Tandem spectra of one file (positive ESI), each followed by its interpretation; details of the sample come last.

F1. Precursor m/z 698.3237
124.0757[3]
134.0966[7] <C9H12N+>
136.1124[3]
162.0913[4]
180.1019[6] <C10H14NO2+>
205.1335[4]
243.1488[23] <C15H19N2O+>
244.1528[3]
273.0905[7]
273.1636[5]
284.1401[3]
285.0901[8]
285.1591[25]
286.1621[5]
287.1053[23]
288.1082[2]
299.1375[4]
301.1537[100]
302.1571[20]
303.1728[4]
330.2233[3]
355.2624[2]
398.1734[3]
410.1741[32]
411.1778[7]
450.1702[3]
573.2377[8] <C28H37N4O7S+ loss of C7H11NO>
574.2382[3]
Annotation: Ion C35H48N5O8S+, likely [M+H]+ of C35H47N5O8S; structure open. Estimated probability 0.90. Retention time: 4.0 min.
Structure candidates for C35H47N5O8S [M+H]+, most likely first: 6% C=CC1=C(C)C(Cc2[nH]c(Cc3[nH]c(CC4NC(=O)C(C)=C4CC)c(C)c3CCC(=O)NCCS(=O)(=O)O)c(CCC(=O)O)c2C)NC1=O (in silico) | 4% C=CC1=C(C)C(Cc2[nH]c(Cc3[nH]c(CC4NC(=O)C(CC)=C4C)c(C)c3CCC(=O)NCCS(=O)(=O)O)c(CCC(=O)O)c2C)NC1=O (in silico) | 90% none of these

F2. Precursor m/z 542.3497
69.0708[5] <C5H9+>
81.0699[14] <C6H9+>
86.0973[6] <C5H12N+>
93.0699[8] <C7H9+>
95.0854[13] <C7H11+>
97.1024[5]
105.0709[5] <C8H9+>
107.0855[9] <C8H11+>
109.1025[10]
119.0857[7] <C9H11+>
121.1016[7] <C9H13+>
123.1183[4]
126.0220[15] <C2H8NO3S+>
133.1030[7]
135.1169[11] <C10H15+>
137.0599[7] <C8H9O2+>
145.1015[6] <C11H13+>
147.1189[5]
149.0978[5]
149.1332[6] <C11H17+>
159.1191[5]
161.1325[7] <C12H17+>
165.0932[5]
184.0736[9] <C9H12O4+•>
185.0962[6] <C13H13O+>
411.2979[5]
506.3301[6] <C29H48NO4S+ loss of 2 H2O>
542.3480[100] <C29H52NO6S+ (precursor)>
Annotation: Formula C29H51NO6S ([M+H]+), rings plus double bonds: 5. No structure assigned. Retention time: 4.5 min.

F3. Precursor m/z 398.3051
69.0702[23] <C5H9+>
81.0700[69] <C6H9+>
83.0856[27] <C6H11+>
93.0699[30] <C7H9+>
95.0854[58] <C7H11+>
105.0698[27] <C8H9+>
107.0855[45] <C8H11+>
109.1013[60] <C8H13+>
119.0857[29] <C9H11+>
121.1012[43] <C9H13+>
131.0856[20] <C10H11+>
133.1014[40] <C10H13+>
135.1170[44] <C10H15+>
145.1011[35] <C11H13+>
147.1170[40] <C11H15+>
149.1324[32] <C11H17+>
159.1168[40] <C12H15+>
161.1323[51] <C12H17+>
173.1324[20] <C13H17+>
175.1480[26] <C13H19+>
187.1486[21] <C14H19+>
201.1638[41] <C15H21+ loss of C11H19NO2>
213.1637[22] <C16H21+ loss of C10H19NO2>
215.1794[38] <C16H23+ loss of C10H17NO2>
275.2000[22] <C18H27O2+ loss of C8H13N>
357.2786[100] <C24H37O2+ loss of C2H3N>
358.2823[32]
381.3152[55]
Annotation: Tentative composition C26H40NO2+. Estimated probability 0.54. Retention time: 4.6 min.

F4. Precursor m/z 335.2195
67.0545[10] <C5H7+>
69.0701[8] <C5H9+>
71.0859[8] <C5H11+>
79.0544[7] <C6H7+>
81.0699[16] <C6H9+>
83.0863[9] <C6H11+>
93.0699[11] <C7H9+>
95.0854[17] <C7H11+>
99.0804[10] <C6H11O+>
105.0697[7] <C8H9+>
107.0854[11] <C8H11+>
109.1014[15] <C8H13+>
119.0857[10] <C9H11+>
121.1012[12] <C9H13+>
131.0856[8] <C10H11+>
133.1011[8] <C10H13+>
135.1167[7] <C10H15+>
145.1012[9] <C11H13+ loss of C7H19NaO4>
147.1169[9] <C11H15+ loss of C7H17NaO4>
159.1187[8]
161.1329[6] <C12H17+ loss of C6H15NaO4>
271.2057[9]
289.2156[7] <C17H30NaO2+ loss of CH2O2>
299.2015[7]
301.2205[8]
317.2160[6]
319.2432[10]
335.2179[100] <C18H32NaO4+ (precursor)>
Annotation: Ion C18H32NaO4+, likely [M+Na]+ of C18H32O4; structure open. Another ion of the same compound would help confirm this. Estimated probability 0.91. Retention time: 4.9 min.

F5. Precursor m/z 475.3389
69.0702[7] <C5H9+>
81.0700[13] <C6H9+>
83.0856[6] <C6H11+>
93.0698[6] <C7H9+>
95.0855[15] <C7H11+>
97.1012[4] <C7H13+>
105.0700[4] <C8H9+>
107.0855[9] <C8H11+>
109.1013[14] <C8H13+>
119.0858[5] <C9H11+>
121.1012[9] <C9H13+>
123.1169[8] <C9H15+>
133.1014[7] <C10H13+>
135.1171[7] <C10H15+>
147.1171[6] <C11H15+>
149.0962[14] <C10H13O+>
149.1324[4] <C11H17+>
151.0753[4] <C9H11O2+>
159.1189[4]
165.0911[100] <C10H13O2+>
166.0945[9]
173.1349[5]
177.0911[5] <C11H13O2+>
179.0703[17] <C10H11O3+>
191.1094[6]
203.1069[7] <C13H15O2+>
205.1224[16] <C13H17O2+>
447.3457[6] <C28H47O4+ loss of CO>
Annotation: Ion formula C29H47O5+; adduct and structure open. Estimated probability 0.99. Retention time: 5.3 min.

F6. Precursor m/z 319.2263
67.0545[26] <C5H7+>
69.0702[18] <C5H9+>
71.0858[100] <C5H11+>
79.0544[22] <C6H7+>
81.0700[37] <C6H9+>
91.0541[28] <C7H7+>
93.0699[31] <C7H9+>
95.0855[28] <C7H11+>
99.0804[67]
105.0700[24] <C8H9+>
107.0856[22] <C8H11+>
109.1013[22] <C8H13+>
117.0700[28] <C9H9+>
119.0857[40] <C9H11+>
121.1013[18] <C9H13+ loss of C11H18O3>
131.0858[23] <C10H11+ loss of C10H20O3>
133.1014[21] <C10H13+ loss of C10H18O3>
143.0856[19] <C11H11+ loss of C9H20O3>
145.1013[24] <C11H13+ loss of C9H18O3>
151.1119[38] <C10H15O+ loss of C10H16O2>
169.1013[23] <C13H13+ loss of C7H18O3>
185.1328[24] <C14H17+ loss of C6H14O3>
187.1146[24]
203.1433[19]
205.1223[16]
273.2209[16]
301.2153[20]
319.2243[20] <C20H31O3+ (precursor)>
Annotation: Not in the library, but it fragments like 7-ethenyl-1,4a,7-trimethyl-6-oxo-2,3,4,8,8a,9,10,10a-octahydrophenanthrene-1-carboxylic acid (C=CC1(C)CC2CCC3C(C)(C(=O)O)CCCC3(C)C2=CC1=O) offset by +2.0157 = +H2. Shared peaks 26, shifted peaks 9. Ion C20H31O3+, neutral C20H30O3. The scaffold is a hypothesis. Retention time: 5.3 min.

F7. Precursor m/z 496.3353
57.0703[2]
60.0812[4] <C3H10N+>
71.0858[2]
81.0701[1]
85.1011[1]
86.0965[17] <C5H12N+>
87.0440[2]
89.0595[2]
95.0855[2]
104.1070[81] <C5H14NO+>
105.1103[5]
109.1011[2]
124.9999[7] <C2H6O4P+>
126.0221[4]
165.0910[24] <C10H13O2+>
166.0947[2]
184.0735[100] <C5H15NO4P+>
185.0770[6]
208.0638[1]
209.1320[1]
227.1433[1]
313.2734[2]
319.2417[2]
337.2520[3]
462.2679[4]
478.3295[5] <C24H49NO6P+ loss of H2O>
479.3337[1]
496.3404[11] <C24H51NO7P+ (precursor)>
Annotation: Ion formula C24H51NO7P+; adduct and structure open. Class: Glycerophospholipids. Estimated probability 1.00. Retention time: 5.5 min.

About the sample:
Source: Mus musculus
MS platform: Q-Exactive
Preparation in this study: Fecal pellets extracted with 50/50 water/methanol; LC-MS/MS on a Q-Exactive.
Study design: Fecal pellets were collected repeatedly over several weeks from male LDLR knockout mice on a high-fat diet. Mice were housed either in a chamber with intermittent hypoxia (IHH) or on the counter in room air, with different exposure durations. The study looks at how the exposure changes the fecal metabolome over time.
This injection: extract: 50/50 water/methanol; treatment: intermittent hypoxia (IHH); cage: 5; time: collection 5; setting: In chamber; medium: high-fat diet; dose: 6 weeks; genotype: LDLR knockout; latitude and longitude as deposited: 32.84 N, 117.26 W; material: feces
Title: Mouse Fecal Metabolites
Tags: Mouse, Fecal, Feces
Accession: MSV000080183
